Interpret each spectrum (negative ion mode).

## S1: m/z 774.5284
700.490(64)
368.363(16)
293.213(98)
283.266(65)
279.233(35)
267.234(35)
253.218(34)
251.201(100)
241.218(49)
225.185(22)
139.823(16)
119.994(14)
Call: Fragments are those of a phosphatidylcholine. Mass fits PC 31:2, C39H74NO8P, as [M+CH3COO]-. Observed at 473 s. Energy setting: 30.
Assigned peaks: m/z 293.213 C18H29O3-; m/z 279.233 C18H31O2-; m/z 267.234 C17H31O2-; m/z 253.218 C16H29O2-; m/z 251.201 C16H27O2-; m/z 241.218 C15H29O2-; m/z 225.185 C14H25O2-; m/z 119.994 C2H2NO5-

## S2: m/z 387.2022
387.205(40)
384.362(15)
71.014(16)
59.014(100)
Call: The ion is C19H31O8-. Confidence 0.95. Observed at 474 s. Energy setting: 30.
Assigned peaks: m/z 387.205 C19H31O8- (precursor); m/z 71.014 C3H3O2-; m/z 59.014 C2H3O2-

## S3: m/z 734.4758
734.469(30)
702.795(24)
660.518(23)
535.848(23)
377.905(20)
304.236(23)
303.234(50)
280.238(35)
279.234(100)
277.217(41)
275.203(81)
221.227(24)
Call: Likely formula C41H70NO8P ([M-H]-, ion C41H69NO8P-). Class: Glycerophospholipids. Confidence 0.96. Observed at 474 s. Energy setting: 30.
Assigned peaks: m/z 734.469 C41H69NO8P- (precursor); m/z 279.234 C18H31O2-; m/z 277.217 C18H29O2-; m/z 275.203 C18H27O2-; m/z 221.227 C16H29-

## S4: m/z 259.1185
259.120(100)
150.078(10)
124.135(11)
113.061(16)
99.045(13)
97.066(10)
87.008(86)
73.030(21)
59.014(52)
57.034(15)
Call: The ion is C12H19O6-. Confidence 1.00. Observed at 475 s. Energy setting: 30.
Assigned peaks: m/z 259.120 C12H19O6- (precursor); m/z 113.061 C6H9O2-; m/z 99.045 C5H7O2-; m/z 97.066 C6H9O-; m/z 87.008 C3H3O3-; m/z 73.030 C3H5O2-; m/z 59.014 C2H3O2-; m/z 57.034 C3H5O-

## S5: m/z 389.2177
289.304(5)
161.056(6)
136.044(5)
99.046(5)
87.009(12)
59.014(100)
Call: The ion is C19H33O8-. Confidence 0.95. Observed at 474 s. Energy setting: 30.
Assigned peaks: m/z 99.046 C5H7O2-; m/z 87.009 C3H3O3-; m/z 59.014 C2H3O2-

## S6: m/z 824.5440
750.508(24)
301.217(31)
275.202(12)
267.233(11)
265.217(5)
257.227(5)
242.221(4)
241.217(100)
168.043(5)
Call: Level 3: PC 35:5 | C43H76NO8P | [M+CH3COO]-. Observed at 475 s. Energy setting: 30.
Assigned peaks: m/z 750.508 C42H73NO8P-; m/z 301.217 C20H29O2-; m/z 275.202 C18H27O2-; m/z 267.233 C17H31O2-; m/z 265.217 C17H29O2-; m/z 257.227 C19H29-; m/z 241.217 C15H29O2-; m/z 168.043 C4H11NO4P-

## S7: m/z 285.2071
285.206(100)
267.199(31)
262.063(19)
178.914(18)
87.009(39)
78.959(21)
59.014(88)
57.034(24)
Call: The ion is C16H29O4-. Confidence 0.99. Observed at 474 s. Energy setting: 30.
Assigned peaks: m/z 285.206 C16H29O4- (precursor); m/z 87.009 C3H3O3-; m/z 59.014 C2H3O2-; m/z 57.034 C3H5O-

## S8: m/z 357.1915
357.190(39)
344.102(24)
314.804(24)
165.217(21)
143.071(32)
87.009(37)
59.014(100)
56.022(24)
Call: The ion is C18H29O7-. Confidence 0.98. Observed at 474 s. Energy setting: 30.
Assigned peaks: m/z 357.190 C18H29O7- (precursor); m/z 143.071 C7H11O3-; m/z 87.009 C3H3O3-; m/z 59.014 C2H3O2-

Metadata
Organism: Caenorhabditis elegans
Acquired on: Thermo Orbitrap ID-X Tribrid
Time: day 1 adult
Method: negative mode lipidomics, C18
Material: whole worms (day 1 adults)
Medium: NGM plates with OP50, 51 mM NaCl
Genotype: wild type
Sample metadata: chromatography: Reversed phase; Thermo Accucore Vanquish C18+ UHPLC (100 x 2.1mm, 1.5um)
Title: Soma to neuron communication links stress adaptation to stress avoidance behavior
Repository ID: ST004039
